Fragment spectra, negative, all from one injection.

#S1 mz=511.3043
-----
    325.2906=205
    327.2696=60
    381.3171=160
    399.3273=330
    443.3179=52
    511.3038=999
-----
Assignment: Likely formula C28H44O4 ([M-H+HCOONa]-, ion C29H44NaO6-). Another ion of the same compound would help confirm this.
Peak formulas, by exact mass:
- 325.2906 C24H37-
- 327.2696 C23H35O-
- 381.3171 C27H41O-
- 399.3273 C27H43O2-
- 443.3179 C28H43O4-
- 511.3038 C29H44NaO6- precursor

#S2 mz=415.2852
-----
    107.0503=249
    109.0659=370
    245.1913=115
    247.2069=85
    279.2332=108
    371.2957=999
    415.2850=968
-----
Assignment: Likely formula C26H40O4 ([M-H]-, ion C26H39O4-).
Peak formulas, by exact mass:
- 107.0503 C7H7O-
- 109.0659 C7H9O-
- 245.1913 C17H25O-
- 247.2069 C17H27O-
- 279.2332 C18H31O2-
- 371.2957 C25H39O2-
- 415.2850 C26H39O4- precursor

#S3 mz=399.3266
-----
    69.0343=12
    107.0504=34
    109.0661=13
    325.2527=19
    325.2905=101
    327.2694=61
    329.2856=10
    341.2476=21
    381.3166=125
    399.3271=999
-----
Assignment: Ion formula C27H43O2-; adduct and structure open.
Peak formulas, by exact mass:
- 69.0343 C4H5O-
- 107.0504 C7H7O-
- 109.0661 C7H9O-
- 325.2905 C24H37-
- 327.2694 C23H35O-
- 329.2856 C23H37O-
- 381.3166 C27H41O-
- 399.3271 C27H43O2- precursor

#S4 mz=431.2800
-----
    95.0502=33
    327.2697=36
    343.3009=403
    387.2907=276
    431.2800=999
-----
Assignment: Likely formula C26H40O5 ([M-H]-, ion C26H39O5-).
Peak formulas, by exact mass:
- 95.0502 C6H7O-
- 327.2697 C23H35O-
- 343.3009 C24H39O-
- 387.2907 C25H39O3-
- 431.2800 C26H39O5- precursor

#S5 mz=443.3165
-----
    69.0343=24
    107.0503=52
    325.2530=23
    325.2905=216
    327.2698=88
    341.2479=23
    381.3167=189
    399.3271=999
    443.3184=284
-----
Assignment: Ion formula C28H43O4-; adduct and structure open.
Peak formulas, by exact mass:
- 107.0503 C7H7O-
- 325.2905 C24H37-
- 327.2698 C23H35O-
- 381.3167 C27H41O-
- 399.3271 C27H43O2-
- 443.3184 C28H43O4- precursor

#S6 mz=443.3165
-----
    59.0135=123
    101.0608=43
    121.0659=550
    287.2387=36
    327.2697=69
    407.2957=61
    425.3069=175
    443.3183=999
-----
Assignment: Ion formula C28H43O4-; adduct and structure open.
Peak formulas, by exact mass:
- 59.0135 C2H3O2-
- 101.0608 C5H9O2-
- 121.0659 C8H9O-
- 287.2387 C20H31O-
- 327.2697 C23H35O-
- 407.2957 C28H39O2-
- 425.3069 C28H41O3-
- 443.3183 C28H43O4- precursor

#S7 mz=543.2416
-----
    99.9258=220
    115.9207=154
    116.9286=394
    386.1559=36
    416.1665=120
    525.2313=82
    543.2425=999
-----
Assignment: Not annotated.

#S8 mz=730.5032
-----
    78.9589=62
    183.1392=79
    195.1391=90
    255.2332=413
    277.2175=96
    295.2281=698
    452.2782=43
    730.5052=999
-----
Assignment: Lipid PE 34:2;O (C39H74NO9P, [M-H]-); chains and positions are not fixed.
Peak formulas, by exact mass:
- 78.9589 O3P-
- 183.1392 C11H19O2-
- 195.1391 C12H19O2-
- 255.2332 C16H31O2-
- 277.2175 C18H29O2-
- 295.2281 C18H31O3-
- 452.2782 C21H43NO7P-
- 730.5052 C39H73NO9P- precursor

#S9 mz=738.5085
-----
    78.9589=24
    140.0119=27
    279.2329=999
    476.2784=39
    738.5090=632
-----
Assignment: Lipid: PE 18:2_18:2 (C41H74NO8P, [M-H]-). Chain lengths come from the fragments; sn-positions and double-bond positions are open.
Peak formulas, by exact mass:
- 279.2329 C18H31O2-
- 738.5090 C41H73NO8P- precursor

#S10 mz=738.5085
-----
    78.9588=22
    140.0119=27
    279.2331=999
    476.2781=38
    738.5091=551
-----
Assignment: phosphatidylethanolamine; PE 18:2_18:2; C41H74NO8P; [M-H]-.
Peak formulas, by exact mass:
- 279.2331 C18H31O2-
- 738.5091 C41H73NO8P- precursor

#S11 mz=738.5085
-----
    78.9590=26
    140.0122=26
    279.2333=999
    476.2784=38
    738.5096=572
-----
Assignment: Fragments are those of a phosphatidylethanolamine. Mass fits PE 18:2_18:2, C41H74NO8P, as [M-H]-.
Peak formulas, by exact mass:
- 279.2333 C18H31O2-
- 738.5096 C41H73NO8P- precursor

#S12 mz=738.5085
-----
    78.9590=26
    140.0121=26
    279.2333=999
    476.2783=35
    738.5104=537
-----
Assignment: Likely formula C41H74NO8P ([M-H]-, ion C41H73NO8P-).
Peak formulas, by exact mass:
- 279.2333 C18H31O2-
- 738.5104 C41H73NO8P- precursor

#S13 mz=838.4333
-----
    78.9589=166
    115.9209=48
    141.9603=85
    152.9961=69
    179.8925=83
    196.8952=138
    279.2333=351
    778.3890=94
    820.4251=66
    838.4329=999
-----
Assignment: Unassigned.

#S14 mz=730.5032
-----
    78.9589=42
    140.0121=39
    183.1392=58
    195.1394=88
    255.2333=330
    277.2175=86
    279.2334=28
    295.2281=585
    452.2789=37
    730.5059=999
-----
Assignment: Lipid PE 34:2;O (C39H74NO9P, [M-H]-); chains and positions are not fixed.
Peak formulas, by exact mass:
- 78.9589 O3P-
- 140.0121 C2H7NO4P-
- 183.1392 C11H19O2-
- 195.1394 C12H19O2-
- 255.2333 C16H31O2-
- 277.2175 C18H29O2-
- 279.2334 C18H31O2-
- 295.2281 C18H31O3-
- 452.2789 C21H43NO7P-
- 730.5059 C39H73NO9P- precursor

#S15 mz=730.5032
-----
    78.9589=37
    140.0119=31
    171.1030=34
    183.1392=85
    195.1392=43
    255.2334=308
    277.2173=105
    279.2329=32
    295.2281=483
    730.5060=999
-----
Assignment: Lipid PE 34:2;O (C39H74NO9P, [M-H]-); chains and positions are not fixed.
Peak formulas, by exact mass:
- 78.9589 O3P-
- 140.0119 C2H7NO4P-
- 171.1030 C9H15O3-
- 183.1392 C11H19O2-
- 195.1392 C12H19O2-
- 255.2334 C16H31O2-
- 277.2173 C18H29O2-
- 279.2329 C18H31O2-
- 295.2281 C18H31O3-
- 730.5060 C39H73NO9P- precursor

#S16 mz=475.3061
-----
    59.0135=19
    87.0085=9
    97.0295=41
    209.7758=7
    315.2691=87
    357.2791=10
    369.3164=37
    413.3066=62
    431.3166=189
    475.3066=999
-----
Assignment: Ion formula C28H43O6-; adduct and structure open.
Peak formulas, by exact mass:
- 59.0135 C2H3O2-
- 87.0085 C3H3O3-
- 97.0295 C5H5O2-
- 315.2691 C22H35O-
- 357.2791 C24H37O2-
- 369.3164 C26H41O-
- 413.3066 C27H41O3-
- 431.3166 C27H43O4-
- 475.3066 C28H43O6- precursor

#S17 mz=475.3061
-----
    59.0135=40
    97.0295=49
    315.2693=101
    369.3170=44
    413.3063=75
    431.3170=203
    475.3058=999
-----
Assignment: Ion formula C28H43O6-; adduct and structure open.
Peak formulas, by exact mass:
- 59.0135 C2H3O2-
- 97.0295 C5H5O2-
- 315.2693 C22H35O-
- 369.3170 C26H41O-
- 413.3063 C27H41O3-
- 431.3170 C27H43O4-
- 475.3058 C28H43O6- precursor

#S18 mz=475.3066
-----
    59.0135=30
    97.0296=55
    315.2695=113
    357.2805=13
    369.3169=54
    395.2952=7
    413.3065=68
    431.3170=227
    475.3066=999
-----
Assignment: Ion formula C28H43O6-; adduct and structure open.
Peak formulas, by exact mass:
- 59.0135 C2H3O2-
- 97.0296 C5H5O2-
- 315.2695 C22H35O-
- 357.2805 C24H37O2-
- 369.3169 C26H41O-
- 413.3065 C27H41O3-
- 431.3170 C27H43O4-
- 475.3066 C28H43O6- precursor

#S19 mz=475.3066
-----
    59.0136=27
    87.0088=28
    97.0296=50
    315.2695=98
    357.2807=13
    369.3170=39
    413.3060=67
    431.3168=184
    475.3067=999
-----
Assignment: Ion formula C28H43O6-; adduct and structure open.
Peak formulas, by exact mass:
- 59.0136 C2H3O2-
- 87.0088 C3H3O3-
- 97.0296 C5H5O2-
- 315.2695 C22H35O-
- 357.2807 C24H37O2-
- 369.3170 C26H41O-
- 413.3060 C27H41O3-
- 431.3168 C27H43O4-
- 475.3067 C28H43O6- precursor

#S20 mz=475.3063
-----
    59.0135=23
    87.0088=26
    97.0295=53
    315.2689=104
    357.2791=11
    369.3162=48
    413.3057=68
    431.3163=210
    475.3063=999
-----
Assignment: Ion formula C28H43O6-; adduct and structure open.
Peak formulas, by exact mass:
- 59.0135 C2H3O2-
- 87.0088 C3H3O3-
- 97.0295 C5H5O2-
- 315.2689 C22H35O-
- 357.2791 C24H37O2-
- 369.3162 C26H41O-
- 413.3057 C27H41O3-
- 431.3163 C27H43O4-
- 475.3063 C28H43O6- precursor

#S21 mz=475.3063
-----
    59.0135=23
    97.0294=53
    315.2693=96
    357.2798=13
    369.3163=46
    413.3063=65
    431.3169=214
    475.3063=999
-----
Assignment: Ion formula C28H43O6-; adduct and structure open.
Peak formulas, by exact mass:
- 59.0135 C2H3O2-
- 97.0294 C5H5O2-
- 315.2693 C22H35O-
- 357.2798 C24H37O2-
- 369.3163 C26H41O-
- 413.3063 C27H41O3-
- 431.3169 C27H43O4-
- 475.3063 C28H43O6- precursor

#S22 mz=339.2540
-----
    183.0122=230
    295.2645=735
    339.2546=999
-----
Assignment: Likely formula C20H36O4 ([M-H]-, ion C20H35O4-).
Peak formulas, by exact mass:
- 295.2645 C19H35O2-
- 339.2546 C20H35O4- precursor

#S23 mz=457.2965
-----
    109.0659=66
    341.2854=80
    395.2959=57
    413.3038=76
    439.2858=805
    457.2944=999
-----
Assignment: Likely formula C28H42O5 ([M-H]-, ion C28H41O5-).
Peak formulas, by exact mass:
- 109.0659 C7H9O-
- 341.2854 C24H37O-
- 395.2959 C27H39O2-
- 439.2858 C28H39O4-
- 457.2944 C28H41O5- precursor

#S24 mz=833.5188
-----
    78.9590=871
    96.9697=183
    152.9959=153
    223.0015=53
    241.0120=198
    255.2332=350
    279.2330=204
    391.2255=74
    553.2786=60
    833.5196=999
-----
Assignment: [M-H]- of PI 16:0_18:2, C43H79O13P (rule-based lipid annotation).
Peak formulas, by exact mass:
- 78.9590 O3P-
- 96.9697 H2O4P-
- 152.9959 C3H6O5P-
- 223.0015 C6H8O7P-
- 241.0120 C6H10O8P-
- 255.2332 C16H31O2-
- 279.2330 C18H31O2-
- 391.2255 C19H36O6P-
- 553.2786 C25H46O11P-
- 833.5196 C43H78O13P- precursor

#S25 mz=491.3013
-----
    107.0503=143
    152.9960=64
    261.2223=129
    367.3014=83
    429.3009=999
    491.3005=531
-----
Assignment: Tentative composition C28H43O7-.
Peak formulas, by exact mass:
- 107.0503 C7H7O-
- 261.2223 C18H29O-
- 367.3014 C26H39O-
- 429.3009 C27H41O4-
- 491.3005 C28H43O7- precursor

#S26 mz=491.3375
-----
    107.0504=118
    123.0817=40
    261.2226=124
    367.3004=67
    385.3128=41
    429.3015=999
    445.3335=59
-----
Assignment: Tentative composition C29H47O6-.
Peak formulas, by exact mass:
- 107.0504 C7H7O-
- 123.0817 C8H11O-
- 261.2226 C18H29O-
- 367.3004 C26H39O-
- 429.3015 C27H41O4-
- 445.3335 C28H45O4-

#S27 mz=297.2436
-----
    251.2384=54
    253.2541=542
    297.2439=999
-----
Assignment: Ion formula C18H33O3-; adduct and structure open. Class: Fatty Acyls.
Peak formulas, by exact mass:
- 251.2384 C17H31O-
- 253.2541 C17H33O-
- 297.2439 C18H33O3- precursor

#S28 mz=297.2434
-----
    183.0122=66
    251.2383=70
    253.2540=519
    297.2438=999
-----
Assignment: Ion formula C18H33O3-; adduct and structure open.
Peak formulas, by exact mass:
- 251.2383 C17H31O-
- 253.2540 C17H33O-
- 297.2438 C18H33O3- precursor

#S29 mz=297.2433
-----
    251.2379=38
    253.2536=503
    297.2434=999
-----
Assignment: Ion formula C18H33O3-; adduct and structure open.
Peak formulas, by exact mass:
- 251.2379 C17H31O-
- 253.2536 C17H33O-
- 297.2434 C18H33O3- precursor

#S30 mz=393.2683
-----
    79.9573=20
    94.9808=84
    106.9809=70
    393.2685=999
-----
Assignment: Likely formula C20H42O5S ([M-H]-, ion C20H41O5S-).
Peak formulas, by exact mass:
- 94.9808 CH3O3S-
- 106.9809 C2H3O3S-
- 393.2685 C20H41O5S- precursor
Candidates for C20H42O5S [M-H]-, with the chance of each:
- 2-(2-hexadecoxyethoxy)ethanesulfonic acid, CCCCCCCCCCCCCCCCOCCOCCS(=O)(=O)O 0.18
- other 0.82

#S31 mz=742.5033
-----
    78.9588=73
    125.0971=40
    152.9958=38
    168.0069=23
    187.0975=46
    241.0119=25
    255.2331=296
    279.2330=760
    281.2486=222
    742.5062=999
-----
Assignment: Likely formula C40H74NO9P ([M-H]-, ion C40H73NO9P-). Class: Glycerophospholipids.
Peak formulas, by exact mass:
- 78.9588 O3P-
- 125.0971 C8H13O-
- 152.9958 C3H6O5P-
- 187.0975 C9H15O4-
- 255.2331 C16H31O2-
- 279.2330 C18H31O2-
- 281.2486 C18H33O2-
- 742.5062 C40H73NO9P- precursor
Candidates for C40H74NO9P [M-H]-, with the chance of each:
- CCCCCC=CCC=CCCCCCCCC(=O)OC(COC(=O)CCCCCCCCCCCCCCC)COP(=O)(O)OCCNC=O (in silico) 0.16
- other 0.84

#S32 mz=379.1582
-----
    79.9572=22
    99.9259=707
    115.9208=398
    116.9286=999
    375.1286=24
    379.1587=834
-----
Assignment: No confident match or formula.

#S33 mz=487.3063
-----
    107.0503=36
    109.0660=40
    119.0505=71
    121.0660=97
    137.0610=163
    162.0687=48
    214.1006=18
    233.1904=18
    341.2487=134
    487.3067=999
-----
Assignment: Ion formula C29H43O6-; adduct and structure open.
Peak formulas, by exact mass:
- 107.0503 C7H7O-
- 109.0660 C7H9O-
- 119.0505 C8H7O-
- 121.0660 C8H9O-
- 137.0610 C8H9O2-
- 162.0687 C10H10O2-•
- 214.1006 C14H14O2-•
- 233.1904 C16H25O-
- 341.2487 C23H33O2-
- 487.3067 C29H43O6- precursor

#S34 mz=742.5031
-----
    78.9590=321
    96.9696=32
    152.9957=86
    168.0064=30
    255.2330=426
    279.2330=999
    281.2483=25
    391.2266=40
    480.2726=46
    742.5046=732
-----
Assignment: Likely formula C40H74NO9P ([M-H]-, ion C40H73NO9P-).
Peak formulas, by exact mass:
- 78.9590 O3P-
- 152.9957 C3H6O5P-
- 255.2330 C16H31O2-
- 279.2330 C18H31O2-
- 391.2266 C19H36O6P-
- 480.2726 C22H43NO8P-
- 742.5046 C40H73NO9P- precursor
Candidates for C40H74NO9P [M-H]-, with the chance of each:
- CCCCCC=CCC=CCCCCCCCC(=O)OC(COC(=O)CCCCCCCCCCCCCCC)COP(=O)(O)OCCNC=O (in silico) 0.16
- other 0.84

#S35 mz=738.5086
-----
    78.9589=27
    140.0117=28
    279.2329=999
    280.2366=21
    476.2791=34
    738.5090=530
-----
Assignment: Level 3: PE 18:2_18:2 | C41H74NO8P | [M-H]-. Chain lengths come from the fragments; sn-positions and double-bond positions are open.
Peak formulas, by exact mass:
- 279.2329 C18H31O2-
- 738.5090 C41H73NO8P- precursor

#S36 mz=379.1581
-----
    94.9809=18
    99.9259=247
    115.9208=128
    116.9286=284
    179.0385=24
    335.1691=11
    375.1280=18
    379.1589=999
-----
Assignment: Unknown.

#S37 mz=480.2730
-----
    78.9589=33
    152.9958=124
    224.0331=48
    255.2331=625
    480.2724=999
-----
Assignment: Likely formula C22H44NO8P ([M-H]-, ion C22H43NO8P-). Class: Glycerophospholipids.
Peak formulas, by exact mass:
- 78.9589 O3P-
- 152.9958 C3H6O5P-
- 224.0331 C6H11NO6P-
- 255.2331 C16H31O2-
- 480.2724 C22H43NO8P- precursor
Candidates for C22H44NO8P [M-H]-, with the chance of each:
- CCCCCCCCCCCCCCCC(=O)OCC(O)COP(=O)(O)OCCNC=O (in silico) 0.10
- CCCCCCCCCCCCCCCC(=O)OCC(COP(=O)(O)OCCN)OC=O (in silico) 0.07
- other 0.83

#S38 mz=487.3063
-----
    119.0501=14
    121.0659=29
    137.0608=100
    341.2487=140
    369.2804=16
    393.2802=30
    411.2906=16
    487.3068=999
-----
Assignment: Ion formula C29H43O6-; adduct and structure open.
Peak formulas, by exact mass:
- 119.0501 C8H7O-
- 121.0659 C8H9O-
- 137.0608 C8H9O2-
- 341.2487 C23H33O2-
- 369.2804 C25H37O2-
- 393.2802 C27H37O2-
- 411.2906 C27H39O3-
- 487.3068 C29H43O6- precursor
